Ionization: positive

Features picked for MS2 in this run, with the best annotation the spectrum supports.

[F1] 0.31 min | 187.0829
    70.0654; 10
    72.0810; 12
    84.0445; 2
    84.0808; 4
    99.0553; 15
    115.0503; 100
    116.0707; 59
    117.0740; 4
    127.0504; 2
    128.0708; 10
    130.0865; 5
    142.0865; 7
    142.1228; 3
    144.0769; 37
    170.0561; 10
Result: C6H11N4O3+; most likely C6H10N4O3 as [M+H]+. No structure assigned. Confidence 0.79.
Peak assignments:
  170.0561 = C6H8N3O3+
  144.0769 = C5H10N3O2+
  116.0707 = C5H10NO2+
  115.0503 = C4H7N2O2+
  99.0553 = C4H7N2O+
  72.0810 = C4H10N+
  70.0654 = C4H8N+

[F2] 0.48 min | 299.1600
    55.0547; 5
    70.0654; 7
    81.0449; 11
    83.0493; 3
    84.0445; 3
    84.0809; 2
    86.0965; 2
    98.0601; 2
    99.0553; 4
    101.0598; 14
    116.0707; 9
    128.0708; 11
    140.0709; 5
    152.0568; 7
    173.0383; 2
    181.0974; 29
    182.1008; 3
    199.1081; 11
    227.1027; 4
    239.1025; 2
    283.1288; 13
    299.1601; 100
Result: Ion formula probably C14H23N2O5+. Another ion of the same compound would help confirm this. Confidence 0.71.
Peak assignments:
  299.1601 = C14H23N2O5+ (precursor)
  283.1288 = C13H19N2O5+
  239.1025 = C11H15N2O4+
  227.1027 = C10H15N2O4+
  199.1081 = C9H15N2O3+
  181.0974 = C9H13N2O2+
  140.0709 = C7H10NO2+
  128.0708 = C6H10NO2+
  116.0707 = C5H10NO2+
  101.0598 = C5H9O2+
  99.0553 = C4H7N2O+
  98.0601 = C5H8NO+
  86.0965 = C5H12N+
  84.0809 = C5H10N+
  84.0445 = C4H6NO+
  81.0449 = C4H5N2+
  70.0654 = C4H8N+
  55.0547 = C4H7+

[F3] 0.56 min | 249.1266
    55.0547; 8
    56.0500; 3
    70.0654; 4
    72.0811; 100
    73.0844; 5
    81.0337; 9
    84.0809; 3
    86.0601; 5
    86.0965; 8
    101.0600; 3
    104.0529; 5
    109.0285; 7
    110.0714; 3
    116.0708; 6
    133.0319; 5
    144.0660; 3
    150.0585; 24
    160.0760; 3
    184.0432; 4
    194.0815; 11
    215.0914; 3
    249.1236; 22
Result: Level 3: C10H20N2O3S | [M+H]+ | CSCCC(NC(=O)C(N)C(C)C)C(=O)O or isomer.
Peak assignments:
  150.0585 = C5H12NO2S+
  133.0319 = C5H9O2S+
  104.0529 = C4H10NS+
  86.0965 = C5H12N+
  84.0809 = C5H10N+
  72.0811 = C4H10N+
  70.0654 = C4H8N+
  56.0500 = C3H6N+
  55.0547 = C4H7+

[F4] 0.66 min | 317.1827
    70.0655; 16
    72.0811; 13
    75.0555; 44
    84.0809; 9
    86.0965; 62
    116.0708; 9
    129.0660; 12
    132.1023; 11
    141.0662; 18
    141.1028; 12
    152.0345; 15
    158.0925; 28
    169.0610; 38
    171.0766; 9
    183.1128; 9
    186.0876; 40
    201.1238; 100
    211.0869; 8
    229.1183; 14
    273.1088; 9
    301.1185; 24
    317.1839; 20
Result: C13H25N4O5+; most likely C13H24N4O5 as [M+H]+. No structure assigned. Confidence 0.91.
Peak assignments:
  317.1839 = C13H25N4O5+ (precursor)
  229.1183 = C10H17N2O4+
  201.1238 = C9H17N2O3+
  186.0876 = C7H12N3O3+
  183.1128 = C9H15N2O2+
  171.0766 = C7H11N2O3+
  169.0610 = C7H9N2O3+
  158.0925 = C6H12N3O2+
  152.0345 = C7H6NO3+
  141.1028 = C7H13N2O+
  141.0662 = C6H9N2O2+
  132.1023 = C6H14NO2+
  129.0660 = C5H9N2O2+
  116.0708 = C5H10NO2+
  86.0965 = C5H12N+
  84.0809 = C5H10N+
  75.0555 = C2H7N2O+
  72.0811 = C4H10N+
  70.0655 = C4H8N+

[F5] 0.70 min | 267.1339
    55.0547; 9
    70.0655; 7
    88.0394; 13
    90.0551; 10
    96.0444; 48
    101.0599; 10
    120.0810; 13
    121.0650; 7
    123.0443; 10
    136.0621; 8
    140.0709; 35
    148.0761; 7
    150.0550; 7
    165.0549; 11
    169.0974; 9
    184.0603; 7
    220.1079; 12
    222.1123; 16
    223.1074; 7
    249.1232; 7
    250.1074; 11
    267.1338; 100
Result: C13H19N2O4+; most likely C13H18N2O4 as [M+H]+. No structure assigned. Confidence 0.72.
Peak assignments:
  267.1338 = C13H19N2O4+ (precursor)
  250.1074 = C13H16NO4+
  249.1232 = C13H17N2O3+
  223.1074 = C11H15N2O3+
  222.1123 = C12H16NO3+
  184.0603 = C8H10NO4+
  169.0974 = C8H13N2O2+
  165.0549 = C9H9O3+
  150.0550 = C8H8NO2+
  148.0761 = C9H10NO+
  140.0709 = C7H10NO2+
  123.0443 = C7H7O2+
  121.0650 = C8H9O+
  120.0810 = C8H10N+
  101.0599 = C5H9O2+
  96.0444 = C5H6NO+
  90.0551 = C3H8NO2+
  88.0394 = C3H6NO2+
  70.0655 = C4H8N+
  55.0547 = C4H7+

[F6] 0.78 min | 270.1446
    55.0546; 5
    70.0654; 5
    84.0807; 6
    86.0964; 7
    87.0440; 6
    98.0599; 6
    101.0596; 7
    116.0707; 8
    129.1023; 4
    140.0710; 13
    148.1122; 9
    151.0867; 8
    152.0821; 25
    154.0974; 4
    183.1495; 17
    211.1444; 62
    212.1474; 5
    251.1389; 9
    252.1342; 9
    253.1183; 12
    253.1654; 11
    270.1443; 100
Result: Ion formula probably C12H20N3O4+. Confidence 0.77.
Peak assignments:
  270.1443 = C12H20N3O4+ (precursor)
  253.1183 = C12H17N2O4+
  252.1342 = C12H18N3O3+
  211.1444 = C11H19N2O2+
  183.1495 = C10H19N2O+
  154.0974 = C7H12N3O+
  152.0821 = C7H10N3O+
  151.0867 = C8H11N2O+
  148.1122 = C10H14N+
  140.0710 = C7H10NO2+
  129.1023 = C6H13N2O+
  116.0707 = C5H10NO2+
  101.0596 = C5H9O2+
  98.0599 = C5H8NO+
  87.0440 = C4H7O2+
  86.0964 = C5H12N+
  84.0807 = C5H10N+
  70.0654 = C4H8N+
  55.0546 = C4H7+

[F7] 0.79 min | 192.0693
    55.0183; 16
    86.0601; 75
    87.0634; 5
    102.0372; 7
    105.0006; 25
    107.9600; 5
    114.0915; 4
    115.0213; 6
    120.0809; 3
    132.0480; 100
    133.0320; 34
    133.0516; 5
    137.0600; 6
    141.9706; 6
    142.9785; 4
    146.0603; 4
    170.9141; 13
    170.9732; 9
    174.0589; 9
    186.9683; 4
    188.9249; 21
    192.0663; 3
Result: Ion formula C7H14NO3S+; adduct and structure open. Class: Carboxylic acids and derivatives. Confidence 0.99.
Peak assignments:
  174.0589 = C7H12NO2S+
  133.0320 = C5H9O2S+
  132.0480 = C5H10NOS+
  115.0213 = C5H7OS+
  114.0915 = C6H12NO+
  105.0006 = C3H5O2S+
  102.0372 = C4H8NS+
  86.0601 = C4H8NO+
  55.0183 = C3H3O+

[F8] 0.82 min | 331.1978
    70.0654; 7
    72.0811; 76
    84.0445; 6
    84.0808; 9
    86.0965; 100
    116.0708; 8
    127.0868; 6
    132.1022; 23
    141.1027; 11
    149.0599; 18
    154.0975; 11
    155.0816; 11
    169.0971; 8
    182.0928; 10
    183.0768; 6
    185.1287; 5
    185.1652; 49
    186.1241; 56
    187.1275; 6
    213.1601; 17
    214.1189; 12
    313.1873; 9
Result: C14H27N4O5+; most likely C14H26N4O5 as [M+H]+. No structure assigned. Confidence 0.95.
Peak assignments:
  313.1873 = C14H25N4O4+
  214.1189 = C9H16N3O3+
  213.1601 = C11H21N2O2+
  186.1241 = C8H16N3O2+
  185.1652 = C10H21N2O+
  185.1287 = C9H17N2O2+
  183.0768 = C8H11N2O3+
  182.0928 = C8H12N3O2+
  169.0971 = C8H13N2O2+
  155.0816 = C7H11N2O2+
  154.0975 = C7H12N3O+
  149.0599 = C9H9O2+
  141.1027 = C7H13N2O+
  132.1022 = C6H14NO2+
  127.0868 = C6H11N2O+
  116.0708 = C5H10NO2+
  86.0965 = C5H12N+
  84.0808 = C5H10N+
  84.0445 = C4H6NO+
  72.0811 = C4H10N+
  70.0654 = C4H8N+

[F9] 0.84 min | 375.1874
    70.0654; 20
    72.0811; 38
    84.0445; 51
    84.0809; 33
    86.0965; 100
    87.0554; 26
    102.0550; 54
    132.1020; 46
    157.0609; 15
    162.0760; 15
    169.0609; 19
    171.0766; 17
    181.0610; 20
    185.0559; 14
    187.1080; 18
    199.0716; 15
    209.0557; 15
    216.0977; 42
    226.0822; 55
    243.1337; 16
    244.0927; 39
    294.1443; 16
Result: C15H27N4O7+; most likely C15H26N4O7 as [M+H]+. No structure assigned. Confidence 0.96.
Ranked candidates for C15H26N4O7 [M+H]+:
  Asn-Glu-Ile, CCC(C)C(NC(=O)C(CCC(=O)O)NC(=O)C(N)CC(N)=O)C(=O)O: 9%
  Asn-Glu-Leu, CC(C)CC(NC(=O)C(CCC(=O)O)NC(=O)C(N)CC(N)=O)C(=O)O: 6%
  something else: 85%
Peak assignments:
  294.1443 = C14H20N3O4+
  244.0927 = C9H14N3O5+
  243.1337 = C11H19N2O4+
  226.0822 = C9H12N3O4+
  216.0977 = C8H14N3O4+
  199.0716 = C8H11N2O4+
  187.1080 = C8H15N2O3+
  185.0559 = C7H9N2O4+
  181.0610 = C8H9N2O3+
  171.0766 = C7H11N2O3+
  169.0609 = C7H9N2O3+
  162.0760 = C6H12NO4+
  157.0609 = C6H9N2O3+
  132.1020 = C6H14NO2+
  102.0550 = C4H8NO2+
  87.0554 = C3H7N2O+
  86.0965 = C5H12N+
  84.0809 = C5H10N+
  84.0445 = C4H6NO+
  72.0811 = C4H10N+
  70.0654 = C4H8N+

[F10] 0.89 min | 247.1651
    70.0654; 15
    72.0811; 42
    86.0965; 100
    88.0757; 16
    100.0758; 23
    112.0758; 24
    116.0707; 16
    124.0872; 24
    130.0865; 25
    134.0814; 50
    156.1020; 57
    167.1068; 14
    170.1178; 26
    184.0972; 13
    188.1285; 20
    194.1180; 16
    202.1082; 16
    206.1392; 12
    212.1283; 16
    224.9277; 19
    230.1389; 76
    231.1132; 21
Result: Ion formula C11H23N2O4+; adduct and structure open. Confidence 0.99.
Peak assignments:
  230.1389 = C11H20NO4+
  212.1283 = C11H18NO3+
  206.1392 = C9H20NO4+
  202.1082 = C9H16NO4+
  194.1180 = C11H16NO2+
  188.1285 = C9H18NO3+
  184.0972 = C9H14NO3+
  170.1178 = C9H16NO2+
  167.1068 = C10H15O2+
  156.1020 = C8H14NO2+
  134.0814 = C5H12NO3+
  130.0865 = C6H12NO2+
  116.0707 = C5H10NO2+
  112.0758 = C6H10NO+
  100.0758 = C5H10NO+
  88.0757 = C4H10NO+
  86.0965 = C5H12N+
  72.0811 = C4H10N+
  70.0654 = C4H8N+

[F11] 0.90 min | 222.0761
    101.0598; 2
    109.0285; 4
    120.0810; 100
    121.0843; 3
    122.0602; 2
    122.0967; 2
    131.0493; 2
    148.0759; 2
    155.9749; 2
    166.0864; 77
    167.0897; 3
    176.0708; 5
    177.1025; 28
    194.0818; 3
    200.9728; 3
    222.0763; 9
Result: Ion formula C11H12NO4+; adduct and structure open. Confidence 1.00.
Peak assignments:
  222.0763 = C11H12NO4+ (precursor)
  176.0708 = C10H10NO2+
  166.0864 = C9H12NO2+
  120.0810 = C8H10N+

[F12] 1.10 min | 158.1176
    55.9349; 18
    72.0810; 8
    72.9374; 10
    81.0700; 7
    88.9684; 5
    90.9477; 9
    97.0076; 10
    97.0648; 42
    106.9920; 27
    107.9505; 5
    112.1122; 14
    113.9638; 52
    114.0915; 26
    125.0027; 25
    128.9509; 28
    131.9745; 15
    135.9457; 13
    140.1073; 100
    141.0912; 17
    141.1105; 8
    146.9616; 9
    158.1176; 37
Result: Ion formula C8H16NO2+; adduct and structure open. Confidence 1.00.
Peak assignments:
  158.1176 = C8H16NO2+ (precursor)
  141.0912 = C8H13O2+
  140.1073 = C8H14NO+
  114.0915 = C6H12NO+
  112.1122 = C7H14N+
  97.0648 = C6H9O+
  81.0700 = C6H9+
  72.0810 = C4H10N+

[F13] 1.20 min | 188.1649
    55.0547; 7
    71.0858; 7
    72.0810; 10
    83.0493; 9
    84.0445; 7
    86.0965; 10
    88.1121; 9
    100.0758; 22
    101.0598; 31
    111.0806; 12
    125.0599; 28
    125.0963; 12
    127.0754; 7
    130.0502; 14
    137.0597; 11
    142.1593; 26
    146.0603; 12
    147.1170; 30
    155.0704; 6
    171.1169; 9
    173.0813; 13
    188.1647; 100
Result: C10H22NO2+; most likely C10H21NO2 as [M+H]+. No structure assigned. Confidence 0.91.
Peak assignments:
  188.1647 = C10H22NO2+ (precursor)
  142.1593 = C9H20N+
  125.0963 = C8H13O+
  111.0806 = C7H11O+
  101.0598 = C5H9O2+
  100.0758 = C5H10NO+
  88.1121 = C5H14N+
  86.0965 = C5H12N+
  84.0445 = C4H6NO+
  83.0493 = C5H7O+
  72.0810 = C4H10N+
  71.0858 = C5H11+
  55.0547 = C4H7+

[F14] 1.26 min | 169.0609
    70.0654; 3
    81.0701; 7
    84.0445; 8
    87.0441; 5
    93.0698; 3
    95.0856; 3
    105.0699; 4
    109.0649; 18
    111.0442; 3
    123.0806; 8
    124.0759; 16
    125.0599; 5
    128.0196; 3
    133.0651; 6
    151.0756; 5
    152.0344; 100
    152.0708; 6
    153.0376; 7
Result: Ion formula C7H9N2O3+; adduct and structure open. Confidence 0.97.
Peak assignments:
  152.0344 = C7H6NO3+
  87.0441 = C4H7O2+
  84.0445 = C4H6NO+
  81.0701 = C6H9+

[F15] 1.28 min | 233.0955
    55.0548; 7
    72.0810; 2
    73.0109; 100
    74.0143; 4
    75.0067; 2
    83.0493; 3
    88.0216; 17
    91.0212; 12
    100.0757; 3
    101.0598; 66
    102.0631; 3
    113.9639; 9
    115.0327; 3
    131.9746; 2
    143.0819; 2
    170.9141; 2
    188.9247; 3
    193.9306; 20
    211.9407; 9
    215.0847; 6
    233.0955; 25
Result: Ion formula probably C9H17N2O3S+. Another ion of the same compound would help confirm this. Confidence 0.70.
Peak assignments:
  233.0955 = C9H17N2O3S+ (precursor)
  215.0847 = C9H15N2O2S+
  113.9639 = C3NO2S+
  101.0598 = C5H9O2+
  91.0212 = C3H7OS+
  88.0216 = C3H6NS+
  73.0109 = C3H5S+
  55.0548 = C4H7+

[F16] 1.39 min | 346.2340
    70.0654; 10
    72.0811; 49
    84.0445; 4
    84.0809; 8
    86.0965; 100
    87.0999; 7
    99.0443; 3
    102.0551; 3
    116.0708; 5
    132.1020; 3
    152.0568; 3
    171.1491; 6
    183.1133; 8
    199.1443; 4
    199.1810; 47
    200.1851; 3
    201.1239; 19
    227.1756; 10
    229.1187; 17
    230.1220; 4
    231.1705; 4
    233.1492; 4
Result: C16H32N3O5+; most likely C16H31N3O5 as [M+H]+. No structure assigned. Class: Polypeptides. Confidence 0.95.
Peak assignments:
  229.1187 = C10H17N2O4+
  227.1756 = C12H23N2O2+
  201.1239 = C9H17N2O3+
  199.1810 = C11H23N2O+
  199.1443 = C10H19N2O2+
  183.1133 = C9H15N2O2+
  171.1491 = C9H19N2O+
  116.0708 = C5H10NO2+
  86.0965 = C5H12N+
  84.0809 = C5H10N+
  72.0811 = C4H10N+
  70.0654 = C4H8N+

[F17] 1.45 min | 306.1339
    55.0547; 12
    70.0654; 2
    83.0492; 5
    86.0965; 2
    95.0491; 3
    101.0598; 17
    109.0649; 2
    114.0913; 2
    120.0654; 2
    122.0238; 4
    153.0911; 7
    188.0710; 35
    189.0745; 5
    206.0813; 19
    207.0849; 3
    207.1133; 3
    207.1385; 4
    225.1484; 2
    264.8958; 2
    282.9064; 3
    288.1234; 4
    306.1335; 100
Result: Ion formula probably C16H20NO5+. Confidence 0.74.
Peak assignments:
  306.1335 = C16H20NO5+ (precursor)
  288.1234 = C16H18NO4+
  207.1385 = C13H19O2+
  206.0813 = C11H12NO3+
  188.0710 = C11H10NO2+
  153.0911 = C9H13O2+
  122.0238 = C6H4NO2+
  120.0654 = C4H10NO3+
  114.0913 = C6H12NO+
  109.0649 = C7H9O+
  101.0598 = C5H9O2+
  95.0491 = C6H7O+
  86.0965 = C5H12N+
  83.0492 = C5H7O+
  70.0654 = C4H8N+
  55.0547 = C4H7+

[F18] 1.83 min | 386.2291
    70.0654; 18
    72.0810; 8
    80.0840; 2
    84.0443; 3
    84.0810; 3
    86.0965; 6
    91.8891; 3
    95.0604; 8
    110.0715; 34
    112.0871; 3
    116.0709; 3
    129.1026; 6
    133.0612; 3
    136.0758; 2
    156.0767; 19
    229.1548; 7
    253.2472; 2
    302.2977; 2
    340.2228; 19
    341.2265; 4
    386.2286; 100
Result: Ion formula probably C18H32N3O6+. Confidence 0.74.
Peak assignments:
  386.2286 = C18H32N3O6+ (precursor)
  340.2228 = C17H30N3O4+
  229.1548 = C11H21N2O3+
  156.0767 = C6H10N3O2+
  136.0758 = C8H10NO+
  133.0612 = C4H9N2O3+
  129.1026 = C6H13N2O+
  116.0709 = C5H10NO2+
  112.0871 = C5H10N3+
  110.0715 = C5H8N3+
  95.0604 = C5H7N2+
  86.0965 = C5H12N+
  84.0810 = C5H10N+
  84.0443 = C4H6NO+
  72.0810 = C4H10N+
  70.0654 = C4H8N+

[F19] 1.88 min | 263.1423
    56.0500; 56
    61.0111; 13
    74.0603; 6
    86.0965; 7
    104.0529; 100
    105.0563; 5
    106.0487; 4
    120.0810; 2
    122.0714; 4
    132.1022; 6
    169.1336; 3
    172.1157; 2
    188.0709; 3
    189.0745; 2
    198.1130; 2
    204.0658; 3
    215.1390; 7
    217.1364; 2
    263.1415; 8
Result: C11H23N2O3S+; most likely C11H22N2O3S as [M+H]+. No structure assigned. Class: Carboxylic acids and derivatives. Confidence 0.99.
Ranked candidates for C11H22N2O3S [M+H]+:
  methionylisoleucine, CCC(C)C(NC(=O)C(N)CCSC)C(=O)O: 30%
  Met-Leu, CSCCC(N)C(=O)NC(CC(C)C)C(=O)O: 17%
  something else: 53%
Peak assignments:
  263.1415 = C11H23N2O3S+ (precursor)
  215.1390 = C10H19N2O3+
  132.1022 = C6H14NO2+
  104.0529 = C4H10NS+
  86.0965 = C5H12N+
  74.0603 = C3H8NO+
  61.0111 = C2H5S+
  56.0500 = C3H6N+

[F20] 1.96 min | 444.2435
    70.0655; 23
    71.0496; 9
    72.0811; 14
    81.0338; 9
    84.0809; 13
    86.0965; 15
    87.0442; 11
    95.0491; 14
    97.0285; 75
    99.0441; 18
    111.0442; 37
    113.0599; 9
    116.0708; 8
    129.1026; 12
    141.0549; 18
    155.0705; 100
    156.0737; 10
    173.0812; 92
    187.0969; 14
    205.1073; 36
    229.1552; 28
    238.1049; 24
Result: Ion formula C18H38NO11+; adduct and structure open. Class: Organooxygen compounds. Confidence 0.95.
Peak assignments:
  205.1073 = C9H17O5+
  187.0969 = C9H15O4+
  173.0812 = C8H13O4+
  155.0705 = C8H11O3+
  141.0549 = C7H9O3+
  113.0599 = C6H9O2+
  111.0442 = C6H7O2+
  99.0441 = C5H7O2+
  97.0285 = C5H5O2+
  95.0491 = C6H7O+
  87.0442 = C4H7O2+
  81.0338 = C5H5O+
  71.0496 = C4H7O+

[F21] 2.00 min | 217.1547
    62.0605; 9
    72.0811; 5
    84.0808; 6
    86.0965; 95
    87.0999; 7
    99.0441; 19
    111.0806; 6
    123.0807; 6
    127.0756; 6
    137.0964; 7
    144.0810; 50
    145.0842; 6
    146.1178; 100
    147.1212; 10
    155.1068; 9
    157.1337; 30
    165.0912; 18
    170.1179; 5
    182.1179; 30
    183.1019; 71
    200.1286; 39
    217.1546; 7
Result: C10H21N2O3+; most likely C10H20N2O3 as [M+H]+. No structure assigned. Class: Carboxylic acids and derivatives. Confidence 0.95.
Ranked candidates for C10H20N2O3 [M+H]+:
  COC(=O)C(CC(C)C)NC(=O)C(C)N (in silico): 7%
  CCC(C)C(NC(=O)C(C)N)C(=O)OC (in silico): 3%
  something else: 90%
Peak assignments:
  217.1546 = C10H21N2O3+ (precursor)
  200.1286 = C10H18NO3+
  182.1179 = C10H16NO2+
  170.1179 = C9H16NO2+
  157.1337 = C8H17N2O+
  155.1068 = C9H15O2+
  146.1178 = C7H16NO2+
  137.0964 = C9H13O+
  127.0756 = C7H11O2+
  123.0807 = C8H11O+
  111.0806 = C7H11O+
  99.0441 = C5H7O2+
  86.0965 = C5H12N+
  84.0808 = C5H10N+
  72.0811 = C4H10N+
  62.0605 = C2H8NO+

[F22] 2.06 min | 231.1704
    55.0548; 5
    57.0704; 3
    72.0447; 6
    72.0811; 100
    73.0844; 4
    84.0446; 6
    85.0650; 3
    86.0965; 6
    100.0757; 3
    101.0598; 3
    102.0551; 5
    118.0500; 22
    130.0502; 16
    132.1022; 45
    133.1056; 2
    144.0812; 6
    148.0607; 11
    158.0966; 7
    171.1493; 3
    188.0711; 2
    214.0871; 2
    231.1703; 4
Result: C11H23N2O3+; most likely C11H22N2O3 as [M+H]+. No structure assigned. Class: Carboxylic acids and derivatives. Confidence 0.96.
Peak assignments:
  231.1703 = C11H23N2O3+ (precursor)
  132.1022 = C6H14NO2+
  130.0502 = C5H8NO3+
  118.0500 = C4H8NO3+
  102.0551 = C4H8NO2+
  86.0965 = C5H12N+
  84.0446 = C4H6NO+
  72.0811 = C4H10N+
  72.0447 = C3H6NO+
  55.0548 = C4H7+

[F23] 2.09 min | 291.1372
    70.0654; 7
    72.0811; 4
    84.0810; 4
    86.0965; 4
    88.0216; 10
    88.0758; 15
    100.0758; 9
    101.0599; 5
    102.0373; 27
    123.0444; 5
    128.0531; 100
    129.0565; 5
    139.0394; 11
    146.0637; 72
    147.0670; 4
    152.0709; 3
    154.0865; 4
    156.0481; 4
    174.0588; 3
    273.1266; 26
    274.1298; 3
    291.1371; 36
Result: C12H23N2O4S+ fits the precursor and fragments; [M+H]+ of C12H22N2O4S. Structure not assigned.
Peak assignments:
  291.1371 = C12H23N2O4S+ (precursor)
  273.1266 = C12H21N2O3S+
  146.0637 = C6H12NOS+
  139.0394 = C7H7O3+
  128.0531 = C6H10NS+
  123.0444 = C7H7O2+
  102.0373 = C4H8NS+
  101.0599 = C5H9O2+
  100.0758 = C5H10NO+
  88.0758 = C4H10NO+
  88.0216 = C3H6NS+
  86.0965 = C5H12N+
  72.0811 = C4H10N+
  70.0654 = C4H8N+

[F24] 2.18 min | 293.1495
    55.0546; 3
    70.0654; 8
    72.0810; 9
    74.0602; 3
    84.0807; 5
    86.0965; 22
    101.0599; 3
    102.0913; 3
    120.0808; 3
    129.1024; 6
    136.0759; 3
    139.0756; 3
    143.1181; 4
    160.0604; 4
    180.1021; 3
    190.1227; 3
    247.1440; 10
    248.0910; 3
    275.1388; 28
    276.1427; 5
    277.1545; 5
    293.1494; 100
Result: Ion formula C15H21N2O4+; adduct and structure open. Confidence 0.99.
Peak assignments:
  293.1494 = C15H21N2O4+ (precursor)
  275.1388 = C15H19N2O3+
  248.0910 = C13H14NO4+
  247.1440 = C14H19N2O2+
  190.1227 = C12H16NO+
  180.1021 = C10H14NO2+
  160.0604 = C6H10NO4+
  143.1181 = C7H15N2O+
  139.0756 = C8H11O2+
  136.0759 = C8H10NO+
  129.1024 = C6H13N2O+
  120.0808 = C8H10N+
  102.0913 = C5H12NO+
  101.0599 = C5H9O2+
  86.0965 = C5H12N+
  84.0807 = C5H10N+
  74.0602 = C3H8NO+
  72.0810 = C4H10N+
  70.0654 = C4H8N+
  55.0546 = C4H7+

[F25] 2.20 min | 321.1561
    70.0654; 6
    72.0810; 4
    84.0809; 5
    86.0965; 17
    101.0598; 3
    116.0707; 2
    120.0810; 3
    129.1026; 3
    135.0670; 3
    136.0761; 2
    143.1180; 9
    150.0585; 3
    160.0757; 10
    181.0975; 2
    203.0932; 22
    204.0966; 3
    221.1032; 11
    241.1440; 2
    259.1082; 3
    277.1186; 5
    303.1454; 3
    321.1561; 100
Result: C15H21N4O4+ fits the precursor and fragments; [M+H]+ of C15H20N4O4. Structure not assigned.
Peak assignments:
  321.1561 = C15H21N4O4+ (precursor)
  303.1454 = C15H19N4O3+
  277.1186 = C14H17N2O4+
  259.1082 = C14H15N2O3+
  221.1032 = C10H13N4O2+
  203.0932 = C10H11N4O+
  181.0975 = C9H13N2O2+
  160.0757 = C10H10NO+
  143.1180 = C7H15N2O+
  136.0761 = C8H10NO+
  135.0670 = C6H7N4+
  129.1026 = C6H13N2O+
  120.0810 = C8H10N+
  116.0707 = C5H10NO2+
  101.0598 = C5H9O2+
  86.0965 = C5H12N+
  84.0809 = C5H10N+
  72.0810 = C4H10N+
  70.0654 = C4H8N+
